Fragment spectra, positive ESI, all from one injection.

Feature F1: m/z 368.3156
57.0708:23[C4H9+] 81.0707:40[C6H9+] 83.0863:29[C6H11+] 95.0863:60[C7H11+] 97.1018:24[C7H13+] 109.1018:55[C8H13+] 112.0763:22[C6H10NO+] 114.0920:60[C6H12NO+] 121.1016:23[C9H13+] 123.1173:30[C9H15+] 130.0867:91[C6H12NO2+] 135.1173:60[C10H15+] 147.1174:100[C11H15+] 149.1333:32[C11H17+] 161.1330:78[C12H17+] 175.1486:37[C13H19+ loss of C9H23NO3] 189.1644:23[C14H21+ loss of C8H21NO3] 215.1799:29 243.2115:27 266.0815:23 322.1447:42 368.3165:92[C22H42NO3+ (precursor)]
Annotation: Ion formula C22H42NO3+; adduct and structure open. (p = 0.95). tR 12.6 min.

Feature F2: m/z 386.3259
81.0707:4[C6H9+] 84.0819:3 86.0972:3 88.0764:4 90.0555:5[C3H8NO2+] 95.0864:5[C7H11+] 97.0653:4[C6H9O+] 112.0763:8[C6H10NO+] 114.0921:32[C6H12NO+] 130.0868:49[C6H12NO2+] 132.0661:6[C5H10NO3+] 207.1037:4 283.1800:3 286.1292:11 330.1909:5 332.2975:5 342.1933:14 350.3073:13[C22H40NO2+ loss of 2 H2O] 358.1855:7 368.2641:5 368.3166:100[C22H42NO3+ loss of H2O] 386.3298:5[C22H44NO4+ (precursor)]
Annotation: Ion formula C22H44NO4+; adduct and structure open. (p = 0.98). tR 12.6 min.

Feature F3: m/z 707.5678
62.9485:4 63.0271:3 86.0971:3 184.0742:43[C5H15NO4P+] 185.0772:10 186.0763:3 223.7873:3 248.9942:3 297.0779:3 322.3133:5 326.3056:4 340.3228:16[C21H42NO2+] 512.3389:3 548.5388:7 566.5517:100[C36H72NO3+ loss of C2H8NO4P] 657.6748:3
Annotation: Ion formula C38H80N2O7P+; adduct and structure open. (p = 0.92). tR 12.6 min.

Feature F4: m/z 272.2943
57.0707:15[C4H9+] 62.0609:23[C2H8NO+] 69.0705:2[C5H9+] 71.0862:9[C5H11+] 81.0340:2 85.1020:8[C6H13+ loss of C11H25NO] 95.0863:2[C7H11+ loss of C10H27NO] 109.1016:3[C8H13+ loss of C9H25NO] 110.0606:4 117.9597:3 137.9632:2 147.1169:2 159.0801:2 188.1060:3 198.0403:2 216.1022:11 230.1181:5 244.0969:3 244.1344:5 254.1025:7 255.1774:2 272.2953:100[C17H38NO+ (precursor)]
Annotation: Ion C17H38NO+, likely [M+H]+ of C17H37NO; structure open. (p = 0.94). tR 12.7 min.

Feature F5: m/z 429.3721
57.0707:15[C4H9+] 69.0707:7[C5H9+] 71.0865:17[C5H11+] 81.0707:20[C6H9+] 83.0865:7[C6H11+] 85.1019:11[C6H13+] 95.0863:13[C7H11+] 109.1019:8[C8H13+] 123.1179:6[C9H15+] 149.0961:9[C10H13O+] 163.1125:16[C11H15O+] 165.0917:100[C10H13O2+] 175.1124:9[C12H15O+] 177.0914:9[C11H13O2+] 191.1072:10[C12H15O2+] 205.1228:14[C13H17O2+] 219.1382:7[C14H19O2+] 233.1556:6[C15H21O2+ loss of C14H28] 282.1124:8 316.1168:7 351.1635:6 429.3775:14[C29H49O2+ (precursor)]
Annotation: Ion formula C29H49O2+; adduct and structure open. Likely class: Prenol lipids. (p = 0.99). tR 12.7 min.
Possible structures (probability): 0.12 Cc1c(C)c2c(c(C)c1O)C=CC(C)(CCCC(C)CCCC(C)CCCC(C)C)O2 as [M+H]+; 0.09 Tocopherylquinone, CC1=C(C)C(=O)C(CCC(C)(O)CCCC(C)CCCC(C)CCCC(C)C)=C(C)C1=O as [M+H-H2O]+; 0.04 Cc1c(C)c2c(c(C)c1O)CCC(C)(CCCC(C)CCCC(C)CCCC(C)(C)O)O2 as [M+H-H2O]+; 0.03 13-hydroxy-alpha-tocopherol, Cc1c(C)c2c(c(C)c1O)CCC(C)(CCCC(C)CCCC(C)CCCC(C)CO)O2 as [M+H-H2O]+; 0.72 not listed

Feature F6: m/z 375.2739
67.0551:11[C5H7+] 69.0707:12[C5H9+] 81.0707:33[C6H9+] 95.0863:30[C7H11+] 109.1018:26[C8H13+] 121.1019:19[C9H13+] 123.1173:12[C9H15+] 133.1018:13[C10H13+] 135.1174:15[C10H15+] 147.1175:11[C11H15+] 149.1330:14[C11H17+] 161.1331:14[C12H17+] 173.1334:13[C13H17+] 194.1545:16 257.1743:10 258.1764:20 261.2224:35[C18H29O+ loss of C2H10O5] 262.1428:52 279.2326:100[C18H31O2+ loss of C2H8O4] 297.2443:17[C18H33O3+ loss of C2H6O3] 334.1779:17 335.1674:20
Annotation: Ion C20H39O6+, likely [M+H]+ of C20H38O6; structure open. (p = 0.98). tR 12.7 min.

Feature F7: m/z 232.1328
58.0316:1 58.0352:1 69.0706:2[C5H9+ loss of C9H9NO2] 88.0762:1[C4H10NO+ loss of C10H8O] 149.9417:1 164.0710:18[C9H10NO2+ loss of C5H8] 165.0751:1 167.9507:1 176.0712:16[C10H10NO2+ loss of C4H8] 177.0755:1 186.0921:1 190.0867:7[C11H12NO2+ loss of C3H6] 194.0817:14 214.1078:3 214.1439:2 232.1345:100[C14H18NO2+ (precursor)]
Annotation: Ion formula C14H18NO2+; adduct and structure open. (p = 0.99). tR 12.7 min.

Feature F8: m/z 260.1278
69.0705:4[C5H9+ loss of C10H9NO3] 70.0659:11[C4H8N+ loss of C11H10O3] 81.0341:8[C5H5O+ loss of C10H13NO2] 81.0706:5[C6H9+ loss of C9H9NO3] 86.0970:7[C5H12N+ loss of C10H6O3] 116.0709:4[C5H10NO2+ loss of C10H8O] 120.0812:13[C8H10N+ loss of C7H8O3] 136.0764:8[C8H10NO+ loss of C7H8O2] 136.9219:4 149.0607:7[C9H9O2+ loss of C6H9NO] 164.0715:6[C9H10NO2+ loss of C6H8O] 172.9426:6 176.0716:7[C10H10NO2+ loss of C5H8O] 177.9480:5 194.0816:5[C10H12NO3+ loss of C5H6] 195.9595:10 214.1066:5 214.1259:6 222.1607:4 232.1343:100[C14H18NO2+ loss of CO] 242.1412:20 260.1270:21[C15H18NO3+ (precursor)]
Annotation: Ion formula C15H18NO3+; adduct and structure open. (p = 0.99). tR 12.8 min.

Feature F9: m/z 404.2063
57.0341:3 69.0343:12[C4H5O+] 81.0339:2 105.0706:100[C8H9+] 111.0445:4[C6H7O2+] 119.0497:3 121.0654:51[C8H9O+] 129.0550:9[C6H9O3+] 147.0656:7[C6H11O4+] 159.0657:4 270.2798:5 271.2837:9 306.2793:5 322.2141:2 328.0147:7
Annotation: Ion C22H30NO6+, likely [M+NH4]+ of C22H26O6; structure open. (p = 0.96). tR 12.8 min.
Possible structures for C22H26O6 [M+NH4]+ (probability): 0.47 Cc1ccc(C2OC3COC(c4ccc(C)cc4)OC3C(C(O)CO)O2)cc1; 0.09 Cc1ccc(C2OCC(C(O)C(O)C3COC(c4ccc(C)cc4)O3)O2)cc1; 0.04 Cc1ccccc1C1OC2COC(c3ccccc3C)OC2C(C(O)CO)O1; 0.03 Cc1ccc(C2OCC(C3OC(c4ccc(C)cc4)OC3C(O)CO)O2)cc1; 0.37 not listed

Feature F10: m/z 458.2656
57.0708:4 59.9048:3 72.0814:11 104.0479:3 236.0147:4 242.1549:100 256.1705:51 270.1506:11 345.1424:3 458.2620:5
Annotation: Unassigned. tR 12.8 min.

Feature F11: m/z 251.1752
69.0708:8[C5H9+ loss of C9H14N2O2] 81.0706:8[C6H9+ loss of C8H14N2O2] 83.0863:4[C6H11+ loss of C8H12N2O2] 86.0971:8[C5H12N+ loss of C9H11NO2] 95.0863:8[C7H11+ loss of C7H12N2O2] 107.0862:5[C8H11+ loss of C6H12N2O2] 109.1017:5[C8H13+ loss of C6H10N2O2] 121.1017:5[C9H13+ loss of C5H10N2O2] 122.0970:6[C8H12N+ loss of C6H11NO2] 123.0919:5[C7H11N2+ loss of C7H12O2] 123.1170:4[C9H15+ loss of C5H8N2O2] 132.0814:10[C9H10N+ loss of C5H13NO2] 134.0844:4 149.1078:100[C9H13N2+ loss of C5H10O2] 150.1137:7 165.1029:19[C9H13N2O+ loss of C5H10O] 192.0485:21 206.1557:5[C13H20NO+ loss of CH3NO] 210.1492:15[C12H20NO2+ loss of C2H3N] 211.1447:13[C11H19N2O2+ loss of C3H4] 233.1628:9 251.1763:61[C14H23N2O2+ (precursor)]
Annotation: Ion formula C14H23N2O2+; adduct and structure open. (p = 0.92). tR 12.8 min.

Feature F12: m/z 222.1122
81.0704:4[C6H9+ loss of C6H7NO3] 87.0451:7[C4H7O2+ loss of C8H9NO] 95.0859:4[C7H11+ loss of C5H5NO3] 138.0553:6[C7H8NO2+ loss of C5H8O] 139.9639:4 140.9613:4 148.1123:6[C10H14N+ loss of C2H2O3] 153.9803:4 166.1231:17[C10H16NO+ loss of C2O2] 176.0709:4[C10H10NO2+ loss of C2H6O] 176.1074:8[C11H14NO+ loss of CH2O2] 177.0546:4[C10H9O3+ loss of C2H7N] 180.1378:3 194.1179:8[C11H16NO2+ loss of CO] 194.1905:4 198.9772:6 199.0869:4 204.0664:11 204.1023:5[C12H14NO2+ loss of H2O] 204.1387:3 205.0496:4 222.1127:100[C12H16NO3+ (precursor)]
Annotation: Ion formula C12H16NO3+; adduct and structure open. (p = 0.98). tR 12.8 min.

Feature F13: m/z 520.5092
60.0451:3 67.0550:3 81.0705:2 95.0862:3 97.1021:2 184.0739:16 224.2379:2 236.2379:16[C16H30N+] 252.2689:12[C17H34N+] 254.2476:3 256.2643:5[C16H34NO+] 264.2692:100[C18H34N+] 266.2842:2 282.2799:16[C18H36NO+] 502.4981:3 520.5106:26[C34H66NO2+ (precursor)]
Annotation: Ion formula C34H66NO2+; adduct and structure open. Likely class: Sphingolipids. (p = 1.00). tR 12.8 min.

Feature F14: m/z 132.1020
69.0706:4[C5H9+ loss of CH5NO2] 78.9998:18 79.0188:2 79.9975:10 84.0452:3 86.0972:100[C5H12N+ loss of CH2O2] 88.0050:47 89.0028:22 97.0102:4 100.0152:2 111.0208:3 115.9648:7 117.9600:4 132.1014:3[C6H14NO2+ (precursor)]
Annotation: Ion C6H14NO2+, likely [M+H]+ of C6H13NO2; structure open. Likely class: Carboxylic acids and derivatives. (p = 0.97). tR 12.8 min.
Possible structures for C6H13NO2 [M+H]+ (probability): 0.06 Leucine, CC(C)CC(N)C(=O)O; 0.06 Isoleucine, CCC(C)C(N)C(=O)O; 0.04 Norleucine, CCCCC(N)C(=O)O; 0.84 not listed

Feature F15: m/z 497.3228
57.0708:9[C4H9+] 69.0708:8[C5H9+] 71.0863:13[C5H11+] 83.0863:8[C6H11+] 95.0860:10[C7H11+] 97.1015:12[C7H13+] 98.9848:35[H4O4P+] 101.8775:5 104.1077:11 155.0109:100[C3H8O5P+] 159.1329:5 173.0214:14[C3H10O6P+] 184.0742:29[C9H12O4+•] 288.7776:5 290.9424:5
Annotation: [M+H]+ of LPG O-18:1, C24H49O8P. (p = 0.91). tR 12.8 min.

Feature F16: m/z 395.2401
83.0111:3 83.0860:2 109.1018:2 147.1174:2 195.0997:62[C9H16NaO3+] 235.1313:19[C12H20NaO3+ loss of C8H16O3] 256.1702:9 306.1477:3 317.2096:4[C18H30NaO3+ loss of C2H6O3] 324.1580:10 335.2200:100[C18H32NaO4+ loss of C2H4O2] 336.2232:2 395.2421:53[C20H36NaO6+ (precursor)]
Annotation: Ion C20H36NaO6+, likely [M+Na]+ of C20H36O6; structure open. (p = 0.99). tR 12.8 min.
Possible structures for C20H36O6 [M+Na]+ (probability): 0.07 CCCCCC(O)C(C=CC(O)CCCCCCCC(=O)O)OC(C)=O (in silico); 0.03 CCCCCC(OC(C)=O)C(O)C=CC(O)CCCCCCCC(=O)O (in silico); 0.90 not listed

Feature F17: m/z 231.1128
69.0704:2[C5H9+ loss of C8H6N2O2] 72.0815:3[C4H10N+ loss of C9H5NO2] 81.0705:2[C6H9+ loss of C7H6N2O2] 86.0971:2 88.0763:2[C4H10NO+ loss of C9H5NO] 97.0289:2[C5H5O2+ loss of C8H10N2] 99.0445:2[C5H7O2+ loss of C8H8N2] 111.0445:3[C6H7O2+ loss of C7H8N2] 141.0550:2 149.9403:2 164.0693:6 167.9512:2 176.0711:4[C10H10NO2+ loss of C3H5N] 185.1082:3[C12H13N2+ loss of CH2O2] 188.0956:2 189.1030:26[C11H13N2O+ loss of C2H2O] 190.0865:2[C11H12NO2+ loss of C2H3N] 194.0815:3 203.1183:6[C12H15N2O+ loss of CO] 213.1026:5[C13H13N2O+ loss of H2O] 214.1080:5 231.1137:100[C13H15N2O2+ (precursor)]
Annotation: Ion formula C13H15N2O2+; adduct and structure open. (p = 0.99). tR 12.8 min.

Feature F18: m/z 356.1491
81.0709:3 95.0863:3 107.0859:4 109.0288:5[C6H5O2+] 116.0711:4[C5H10NO2+] 135.0815:3 135.1171:3 141.0708:3 146.0605:6[C9H8NO+] 161.1337:3 163.0759:96[C10H11O2+ loss of C10H11NO3] 169.0654:47[C12H9O+ loss of C8H13NO4] 197.0603:100[C13H9O2+ loss of C7H13NO3] 198.0636:4 246.0767:3 259.8633:3 260.1277:3 279.2337:3 309.9011:6 310.1442:11[C19H20NO3+ loss of CH2O2] 310.2632:3 338.2577:4
Annotation: Ion C20H22NO5+, likely [M+H]+ of C20H21NO5; structure open. (p = 0.86). tR 12.8 min.

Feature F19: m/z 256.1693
57.0706:3 69.0705:4[C5H9+ loss of C12H13NO] 95.0859:2 142.0503:5 143.0855:3 145.1012:5[C11H13+ loss of C6H9NO] 172.1120:5[C12H14N+ loss of C5H8O] 178.1057:8 182.0969:3 186.1275:5 188.1075:21[C12H14NO+ loss of C5H8] 192.0655:4 196.1161:5 200.1074:82[C13H14NO+ loss of C4H8] 201.1110:3 210.1121:2 214.0867:3 214.1235:16[C14H16NO+ loss of C3H6] 228.1025:5 228.1758:14[C16H22N+ loss of CO] 238.1285:7 256.1697:100[C17H22NO+ (precursor)]
Annotation: Ion formula C17H22NO+; adduct and structure open. (p = 0.99). tR 12.8 min.

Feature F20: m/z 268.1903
136.0623:2 166.1232:11[C10H16NO+ loss of C5H10O2] 222.1335:2 222.1860:100[C14H24NO+ loss of CH2O2] 223.1890:6 245.0482:5 268.1909:5[C15H26NO3+ (precursor)]
Annotation: Ion C15H26NO3+, likely [M+H]+ of C15H25NO3; structure open. (p = 0.79). tR 12.9 min.

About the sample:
Source given for the study: cereal vinegar sediment (food)
Instrument: Q Exactive HF-X
Sample: method: positive mode, HSS T3, Q Exactive HF-X; extract: 80% methanol; material: cereal vinegar sediment
Study: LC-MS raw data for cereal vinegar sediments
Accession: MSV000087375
